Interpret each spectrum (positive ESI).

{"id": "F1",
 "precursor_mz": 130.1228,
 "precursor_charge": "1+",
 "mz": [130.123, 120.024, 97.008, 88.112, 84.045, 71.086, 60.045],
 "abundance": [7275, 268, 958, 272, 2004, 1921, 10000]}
C7H16NO+; most likely C7H15NO as [M+H]+. No structure assigned. Estimated probability 0.96. Observed at 122 s.
Peak formulas, by exact mass: 60.045 C2H6NO+ (C5H10 lost); 71.086 C5H11+ (C2H5NO lost); 130.123 precursor
Candidates for C7H15NO [M+H]+, with the chance of each: N-(2-methylbutyl)acetamide, CCC(C)CNC(C)=O 11%; N-pentylacetamide, CCCCCNC(C)=O 9%; N-(3-Methylbutyl)acetamide, CC(=O)NCCC(C)C 7%; something else 73%

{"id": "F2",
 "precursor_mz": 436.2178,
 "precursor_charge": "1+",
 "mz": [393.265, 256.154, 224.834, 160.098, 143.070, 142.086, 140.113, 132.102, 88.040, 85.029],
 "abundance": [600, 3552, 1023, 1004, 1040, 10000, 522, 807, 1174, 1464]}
Composition C19H34NO10+; not identified further. Estimated probability 0.94. Observed at 122 s.
Peak formulas, by exact mass: 85.029 C4H5O2+; 88.040 C3H6NO2+; 132.102 C6H14NO2+; 142.086 C7H12NO2+; 143.070 C7H11O3+; 160.098 C7H14NO3+; 256.154 C13H22NO4+

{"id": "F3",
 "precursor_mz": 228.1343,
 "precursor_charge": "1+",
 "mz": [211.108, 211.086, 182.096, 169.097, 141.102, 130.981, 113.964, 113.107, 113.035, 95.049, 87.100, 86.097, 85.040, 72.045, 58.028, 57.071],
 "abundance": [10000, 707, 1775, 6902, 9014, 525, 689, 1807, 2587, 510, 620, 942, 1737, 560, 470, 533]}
C10H18N3O3+; most likely C10H17N3O3 as [M+H]+. No structure assigned. Estimated probability 0.88. Observed at 32 s.
Peak formulas, by exact mass: 57.071 C4H9+; 58.028 C2H4NO+; 72.045 C3H6NO+; 85.040 C3H5N2O+; 86.097 C5H12N+; 95.049 C6H7O+; 113.035 C4H5N2O2+; 113.107 C6H13N2+; 141.102 C7H13N2O+ (C3H5NO2 lost); 169.097 C8H13N2O2+ (C2H5NO lost); 211.108 C10H15N2O3+ (NH3 lost)
Candidates for C10H17N3O3 [M+H]+, with the chance of each: Cordycedipeptide A, CCC(C)C1NC(=O)C(CC(N)=O)NC1=O 39%; CC(C)CC1NC(=O)C(CC(N)=O)NC1=O 20%; something else 41%

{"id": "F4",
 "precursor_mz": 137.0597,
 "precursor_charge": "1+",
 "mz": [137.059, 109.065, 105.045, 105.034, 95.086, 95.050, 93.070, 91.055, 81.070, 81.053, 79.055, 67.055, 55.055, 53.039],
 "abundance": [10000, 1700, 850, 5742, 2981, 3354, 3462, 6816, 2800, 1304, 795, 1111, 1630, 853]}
C8H9O2+; most likely C8H8O2 as [M+H]+. No structure assigned. Estimated probability 0.98. Observed at 103 s.
Peak formulas, by exact mass: 53.039 C4H5+ (C4H4O2 lost); 55.055 C4H7+ (C4H2O2 lost); 67.055 C5H7+ (C3H2O2 lost); 79.055 C6H7+ (C2H2O2 lost); 81.070 C6H9+ (C2O2 lost); 91.055 C7H7+ (CH2O2 lost); 93.070 C7H9+ (CO2 lost); 95.050 C6H7O+ (C2H2O lost); 105.034 C7H5O+ (CH4O lost); 109.065 C7H9O+ (CO lost); 137.059 precursor
Candidates for C8H8O2 [M+H]+, with the chance of each: Methyl benzoate, COC(=O)c1ccccc1 47%; something else 53%

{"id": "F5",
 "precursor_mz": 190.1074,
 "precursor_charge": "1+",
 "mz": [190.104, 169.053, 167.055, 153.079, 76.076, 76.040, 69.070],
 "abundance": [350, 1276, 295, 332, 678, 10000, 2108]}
Composition C8H16NO4+; not identified further. Estimated probability 1.00. Observed at 53 s.
Peak formulas, by exact mass: 69.070 C5H9+; 76.040 C2H6NO2+; 76.076 C3H10NO+

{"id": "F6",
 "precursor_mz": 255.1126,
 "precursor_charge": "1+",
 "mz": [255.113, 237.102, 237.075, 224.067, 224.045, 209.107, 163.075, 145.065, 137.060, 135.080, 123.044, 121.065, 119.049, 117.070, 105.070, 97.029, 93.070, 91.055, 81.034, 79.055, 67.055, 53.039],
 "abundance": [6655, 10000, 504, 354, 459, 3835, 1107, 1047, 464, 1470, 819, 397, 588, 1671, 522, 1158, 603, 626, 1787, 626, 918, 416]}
C15H15N2O2+; most likely C15H14N2O2 as [M+H]+. No structure assigned. Estimated probability 0.84. Observed at 127 s.
Peak formulas, by exact mass: 53.039 C4H5+; 67.055 C5H7+; 79.055 C6H7+; 81.034 C5H5O+; 91.055 C7H7+; 93.070 C7H9+; 97.029 C5H5O2+; 105.070 C8H9+; 117.070 C9H9+; 119.049 C8H7O+; 123.044 C7H7O2+; 135.080 C9H11O+; 137.060 C8H9O2+; 145.065 C10H9O+; 163.075 C10H11O2+ (C5H4N2 lost); 209.107 C14H13N2+ (CH2O2 lost); 237.102 C15H13N2O+ (H2O lost); 255.113 precursor
Candidates for C15H14N2O2 [M+H]+, with the chance of each: Oxopropaline G, Cc1cnc(C(=O)CCO)c2[nH]c3ccccc3c12 9%; O=C(O)CCCc1nccc2c1[nH]c1ccccc12 (in silico) 6%; 3-benzo[g]quinoxalin-3-ylpropane-1,2-diol, OCC(O)Cc1cnc2cc3ccccc3cc2n1 4%; Cc1cc(CO)[nH]c1C=C1C(=O)Nc2ccccc21 3%; CC(O)c1cccc2nc3c(CO)cccc3nc12 (in silico) 3%; something else 75%

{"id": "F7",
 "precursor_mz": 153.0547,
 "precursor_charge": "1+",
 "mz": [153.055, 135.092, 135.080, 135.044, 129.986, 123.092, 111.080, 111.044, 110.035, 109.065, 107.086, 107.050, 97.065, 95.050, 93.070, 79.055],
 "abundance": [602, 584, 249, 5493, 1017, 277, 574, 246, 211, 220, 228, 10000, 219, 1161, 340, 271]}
C8H9O3+; most likely C8H8O3 as [M+H]+. No structure assigned. Estimated probability 0.95. Observed at 46 s.
Peak formulas, by exact mass: 95.050 C6H7O+ (C2H2O2 lost); 107.050 C7H7O+ (CH2O2 lost); 135.044 C8H7O2+ (H2O lost); 153.055 precursor
Candidates for C8H8O3 [M+H]+, with the chance of each: 4-hydroxyphenylacetic acid, O=C(O)Cc1ccc(O)cc1 5%; 2-Hydroxyphenylacetic acid, O=C(O)Cc1ccccc1O 5%; Phenoxyacetic acid, O=C(O)COc1ccccc1 4%; 2,4'-dihydroxyacetophenone, O=C(CO)c1ccc(O)cc1 3%; something else 83%

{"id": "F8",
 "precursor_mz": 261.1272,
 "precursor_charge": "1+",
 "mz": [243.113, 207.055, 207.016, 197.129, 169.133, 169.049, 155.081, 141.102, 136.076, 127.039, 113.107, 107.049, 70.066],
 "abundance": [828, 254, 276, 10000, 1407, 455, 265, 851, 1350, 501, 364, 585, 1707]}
C11H21N2O3S+; most likely C11H20N2O3S as [M+H]+. No structure assigned. Estimated probability 0.93. Observed at 33 s.
Peak formulas, by exact mass: 70.066 C4H8N+; 107.049 C7H7O+; 127.039 C6H7O3+; 136.076 C8H10NO+; 141.102 C7H13N2O+; 169.133 C9H17N2O+ (C2H4O2S lost); 197.129 C10H17N2O2+ (CH4OS lost)

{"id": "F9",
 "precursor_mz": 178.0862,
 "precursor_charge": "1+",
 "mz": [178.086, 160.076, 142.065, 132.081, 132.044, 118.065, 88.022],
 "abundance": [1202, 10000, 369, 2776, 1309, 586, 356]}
Composition C10H12NO2+; not identified further. Estimated probability 1.00. Observed at 110 s.
Peak formulas, by exact mass: 118.065 C8H8N+ (C2H4O2 lost); 132.044 C8H6NO+ (C2H6O lost); 132.081 C9H10N+ (CH2O2 lost); 160.076 C10H10NO+ (H2O lost); 178.086 precursor

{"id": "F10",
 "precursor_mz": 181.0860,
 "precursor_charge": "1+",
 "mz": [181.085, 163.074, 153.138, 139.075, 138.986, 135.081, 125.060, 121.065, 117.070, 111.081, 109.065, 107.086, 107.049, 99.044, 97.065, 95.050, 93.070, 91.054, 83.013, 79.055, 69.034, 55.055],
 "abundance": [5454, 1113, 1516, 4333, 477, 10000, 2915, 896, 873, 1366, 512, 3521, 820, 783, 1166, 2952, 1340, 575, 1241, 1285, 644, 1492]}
Unknown. Observed at 39 s.

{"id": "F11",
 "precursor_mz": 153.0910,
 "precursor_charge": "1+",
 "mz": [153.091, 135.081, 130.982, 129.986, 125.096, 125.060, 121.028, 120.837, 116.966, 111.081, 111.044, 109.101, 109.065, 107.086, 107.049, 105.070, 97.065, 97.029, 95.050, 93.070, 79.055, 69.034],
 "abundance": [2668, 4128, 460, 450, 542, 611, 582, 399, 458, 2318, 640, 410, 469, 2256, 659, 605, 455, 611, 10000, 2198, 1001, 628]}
Composition C9H13O2+; not identified further. Estimated probability 1.00. Observed at 96 s.
Peak formulas, by exact mass: 69.034 C4H5O+ (C5H8O lost); 79.055 C6H7+ (C3H6O2 lost); 93.070 C7H9+ (C2H4O2 lost); 95.050 C6H7O+ (C3H6O lost); 97.029 C5H5O2+ (C4H8 lost); 97.065 C6H9O+ (C3H4O lost); 105.070 C8H9+ (CH4O2 lost); 107.049 C7H7O+ (C2H6O lost); 107.086 C8H11+ (CH2O2 lost); 109.065 C7H9O+ (C2H4O lost); 109.101 C8H13+ (CO2 lost); 111.044 C6H7O2+ (C3H6 lost); 111.081 C7H11O+ (C2H2O lost); 125.060 C7H9O2+ (C2H4 lost); 125.096 C8H13O+ (CO lost); 135.081 C9H11O+ (H2O lost); 153.091 precursor

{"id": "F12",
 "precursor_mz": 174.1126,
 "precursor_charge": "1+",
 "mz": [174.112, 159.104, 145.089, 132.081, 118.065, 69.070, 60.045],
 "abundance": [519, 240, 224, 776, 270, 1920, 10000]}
C8H16NO3+; most likely C8H15NO3 as [M+H]+. No structure assigned. Estimated probability 0.91. Observed at 72 s.
Peak formulas, by exact mass: 60.045 C2H6NO+; 69.070 C5H9+; 174.112 precursor

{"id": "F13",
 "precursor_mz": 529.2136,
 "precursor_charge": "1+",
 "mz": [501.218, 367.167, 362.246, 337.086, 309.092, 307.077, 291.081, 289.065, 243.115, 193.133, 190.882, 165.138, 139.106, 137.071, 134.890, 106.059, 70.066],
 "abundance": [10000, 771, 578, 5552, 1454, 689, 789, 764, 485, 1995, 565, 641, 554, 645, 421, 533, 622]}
Unknown. Observed at 118 s.

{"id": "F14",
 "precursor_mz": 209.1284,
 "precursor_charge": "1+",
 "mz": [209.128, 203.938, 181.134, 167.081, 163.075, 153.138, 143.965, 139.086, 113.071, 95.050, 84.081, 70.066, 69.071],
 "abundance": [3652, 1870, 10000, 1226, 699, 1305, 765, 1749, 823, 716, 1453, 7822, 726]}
Composition C11H17N2O2+; not identified further. Estimated probability 1.00. Observed at 94 s.
Peak formulas, by exact mass: 69.071 C5H9+; 70.066 C4H8N+; 84.081 C5H10N+; 95.050 C6H7O+; 113.071 C5H9N2O+ (C6H8O lost); 139.086 C7H11N2O+ (C4H6O lost); 153.138 C9H17N2+ (C2O2 lost); 163.075 C10H11O2+ (CH6N2 lost); 167.081 C8H11N2O2+ (C3H6 lost); 181.134 C10H17N2O+ (CO lost); 209.128 precursor
Candidates for C11H16N2O2 [M+H]+, with the chance of each: CC(C)C=C1NC(=O)C2CCCN2C1=O 17%; something else 83%

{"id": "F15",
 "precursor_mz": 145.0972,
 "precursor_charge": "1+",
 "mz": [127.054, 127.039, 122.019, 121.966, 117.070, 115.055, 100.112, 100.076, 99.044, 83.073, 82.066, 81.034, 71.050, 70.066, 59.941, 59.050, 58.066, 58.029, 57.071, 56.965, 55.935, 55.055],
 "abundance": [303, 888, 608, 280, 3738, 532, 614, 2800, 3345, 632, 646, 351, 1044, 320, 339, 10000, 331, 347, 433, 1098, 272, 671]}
Composition C6H13N2O2+; not identified further. Estimated probability 0.98. Observed at 112 s.
Peak formulas, by exact mass: 55.055 C4H7+ (C2H6N2O2 lost); 57.071 C4H9+ (C2H4N2O2 lost); 59.050 C3H7O+ (C3H6N2O lost); 71.050 C4H7O+ (C2H6N2O lost); 82.066 C5H8N+ (CH5NO2 lost); 99.044 C5H7O2+ (CH6N2 lost); 100.076 C5H10NO+ (CH3NO lost)

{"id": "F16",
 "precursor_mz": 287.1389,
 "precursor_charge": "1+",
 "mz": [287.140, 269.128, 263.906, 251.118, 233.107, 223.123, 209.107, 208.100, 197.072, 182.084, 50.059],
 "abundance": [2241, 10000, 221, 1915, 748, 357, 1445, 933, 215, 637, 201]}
C16H19N2O3+; most likely C16H18N2O3 as [M+H]+. No structure assigned. Estimated probability 0.99. Observed at 87 s.
Peak formulas, by exact mass: 209.107 C14H13N2+ (C2H6O3 lost); 233.107 C16H13N2+ (3 H2O lost); 251.118 C16H15N2O+ (2 H2O lost); 269.128 C16H17N2O2+ (H2O lost); 287.140 precursor
Candidates for C16H18N2O3 [M+H]+, with the chance of each: OCC(O)C(O)CCc1nccc2c1[nH]c1ccccc12 (in silico) 11%; something else 89%

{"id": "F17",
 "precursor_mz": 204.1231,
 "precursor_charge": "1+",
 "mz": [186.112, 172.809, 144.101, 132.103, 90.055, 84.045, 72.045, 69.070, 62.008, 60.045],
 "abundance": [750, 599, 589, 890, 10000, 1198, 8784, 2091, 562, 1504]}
Composition C9H18NO4+; not identified further. Estimated probability 1.00. Observed at 59 s.
Peak formulas, by exact mass: 60.045 C2H6NO+; 69.070 C5H9+; 72.045 C3H6NO+; 84.045 C4H6NO+; 90.055 C3H8NO2+; 132.103 C6H14NO2+ (C3H4O2 lost); 144.101 C7H14NO2+ (C2H4O2 lost); 186.112 C9H16NO3+ (H2O lost)

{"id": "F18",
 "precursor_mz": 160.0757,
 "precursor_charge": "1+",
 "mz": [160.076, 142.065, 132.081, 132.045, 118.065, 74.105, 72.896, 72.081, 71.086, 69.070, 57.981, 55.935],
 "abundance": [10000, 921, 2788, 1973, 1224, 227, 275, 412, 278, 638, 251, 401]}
Composition C10H10NO+; not identified further. Estimated probability 1.00. Observed at 101 s.
Peak formulas, by exact mass: 118.065 C8H8N+ (C2H2O lost); 132.045 C8H6NO+ (C2H4 lost); 132.081 C9H10N+ (CO lost); 142.065 C10H8N+ (H2O lost); 160.076 precursor

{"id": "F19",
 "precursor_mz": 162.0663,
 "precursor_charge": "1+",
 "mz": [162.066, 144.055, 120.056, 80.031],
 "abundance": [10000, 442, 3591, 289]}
C8H8N3O+; most likely C8H7N3O as [M+H]+. No structure assigned. Estimated probability 0.92. Observed at 30 s.
Peak formulas, by exact mass: 120.056 C6H6N3+ (C2H2O lost); 144.055 C8H6N3+ (H2O lost); 162.066 precursor
Candidates for C8H7N3O [M+H]+, with the chance of each: N-(4-cyano-2-pyridinyl)acetamide, CC(=O)Nc1cc(C#N)ccn1 7%; N-(5-cyano-2-pyridinyl)acetamide, CC(=O)Nc1ccc(C#N)cn1 5%; N-(3-cyano-2-pyridinyl)acetamide, CC(=O)Nc1ncccc1C#N 4%; something else 84%

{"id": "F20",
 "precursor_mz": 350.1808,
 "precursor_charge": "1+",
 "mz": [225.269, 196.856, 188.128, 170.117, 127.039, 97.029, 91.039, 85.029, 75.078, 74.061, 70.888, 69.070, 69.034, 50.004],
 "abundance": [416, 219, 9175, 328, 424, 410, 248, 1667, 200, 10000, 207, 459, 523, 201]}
Composition C15H28NO8+; not identified further. Estimated probability 1.00. Observed at 62 s.
Peak formulas, by exact mass: 69.034 C4H5O+; 69.070 C5H9+; 74.061 C3H8NO+; 85.029 C4H5O2+; 97.029 C5H5O2+; 127.039 C6H7O3+; 188.128 C9H18NO3+

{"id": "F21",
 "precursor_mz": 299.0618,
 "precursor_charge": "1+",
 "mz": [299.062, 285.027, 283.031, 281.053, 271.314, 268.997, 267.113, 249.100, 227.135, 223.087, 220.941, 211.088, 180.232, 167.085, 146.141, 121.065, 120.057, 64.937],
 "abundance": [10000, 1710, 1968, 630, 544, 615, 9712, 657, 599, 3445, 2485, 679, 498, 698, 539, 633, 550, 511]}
No annotation. Observed at 129 s.

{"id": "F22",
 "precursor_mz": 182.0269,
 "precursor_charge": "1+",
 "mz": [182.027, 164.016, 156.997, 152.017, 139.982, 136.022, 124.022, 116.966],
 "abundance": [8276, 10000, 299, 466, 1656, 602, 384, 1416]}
C8H8NO2S+; most likely C8H7NO2S as [M+H]+. No structure assigned. Estimated probability 0.89. Observed at 121 s.
Peak formulas, by exact mass: 136.022 C7H6NS+ (CH2O2 lost); 152.017 C7H6NOS+ (CH2O lost); 164.016 C8H6NOS+ (H2O lost); 182.027 precursor
Candidates for C8H7NO2S [M+H]+, with the chance of each: OCc1ccc(-c2nccs2)o1 (in silico) 21%; something else 79%

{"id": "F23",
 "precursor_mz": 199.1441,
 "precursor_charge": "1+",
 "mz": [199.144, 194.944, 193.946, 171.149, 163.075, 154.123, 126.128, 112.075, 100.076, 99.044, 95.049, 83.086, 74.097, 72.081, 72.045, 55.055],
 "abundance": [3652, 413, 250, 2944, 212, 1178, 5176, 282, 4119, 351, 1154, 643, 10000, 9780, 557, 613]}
Composition C10H19N2O2+; not identified further. Estimated probability 1.00. Observed at 111 s.
Peak formulas, by exact mass: 55.055 C4H7+; 72.045 C3H6NO+; 72.081 C4H10N+; 74.097 C4H12N+; 83.086 C6H11+; 95.049 C6H7O+; 100.076 C5H10NO+ (C5H9NO lost); 126.128 C8H16N+ (C2H3NO2 lost); 154.123 C9H16NO+ (CH3NO lost); 171.149 C9H19N2O+ (CO lost); 199.144 precursor
Candidates for C10H18N2O2 [M+H]+, with the chance of each: 3,6-Diisopropylpiperazine-2,5-dione, CC(C)C1NC(=O)C(C(C)C)NC1=O 16%; something else 84%

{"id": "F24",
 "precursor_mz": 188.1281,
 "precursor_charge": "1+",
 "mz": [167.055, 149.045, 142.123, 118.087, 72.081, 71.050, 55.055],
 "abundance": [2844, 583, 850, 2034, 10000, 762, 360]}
C9H18NO3+; most likely C9H17NO3 as [M+H]+. No structure assigned. Estimated probability 0.97. Observed at 115 s.
Peak formulas, by exact mass: 71.050 C4H7O+; 72.081 C4H10N+; 118.087 C5H12NO2+ (C4H6O lost); 142.123 C8H16NO+ (CH2O2 lost)
Candidates for C9H17NO3 [M+H]+, with the chance of each: 3-methyl-2-(2-methylpropanoylamino)butanoic acid, CC(C)C(=O)NC(C(=O)O)C(C)C 7%; 2-(butanoylamino)pentanoic acid, CCCC(=O)NC(CCC)C(=O)O 3%; something else 90%

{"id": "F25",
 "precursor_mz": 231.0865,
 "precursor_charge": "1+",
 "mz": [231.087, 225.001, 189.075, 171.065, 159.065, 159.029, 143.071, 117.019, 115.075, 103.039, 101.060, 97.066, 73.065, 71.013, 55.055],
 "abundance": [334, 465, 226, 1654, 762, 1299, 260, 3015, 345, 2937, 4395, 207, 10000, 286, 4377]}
Tentative composition C10H15O6+. Estimated probability 0.81. Observed at 51 s.
Peak formulas, by exact mass: 55.055 C4H7+; 73.065 C4H9O+; 101.060 C5H9O2+; 103.039 C4H7O3+; 117.019 C4H5O4+; 159.029 C6H7O5+ (C4H8O lost); 159.065 C7H11O4+ (C3H4O2 lost); 171.065 C8H11O4+ (C2H4O2 lost); 231.087 precursor

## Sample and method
Organisms in the study include: Botrytis cinerea, Bacillus subtilis
Instrument: Q Exactive HF
Preparation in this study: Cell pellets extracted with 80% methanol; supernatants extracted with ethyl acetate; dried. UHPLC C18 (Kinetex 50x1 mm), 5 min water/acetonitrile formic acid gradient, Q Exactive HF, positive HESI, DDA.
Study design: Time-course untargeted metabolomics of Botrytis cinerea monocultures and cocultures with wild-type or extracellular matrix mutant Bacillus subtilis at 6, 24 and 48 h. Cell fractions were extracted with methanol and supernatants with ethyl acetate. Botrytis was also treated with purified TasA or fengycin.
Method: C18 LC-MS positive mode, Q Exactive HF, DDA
Dataset: Botrytis-Bacillus - Interaction
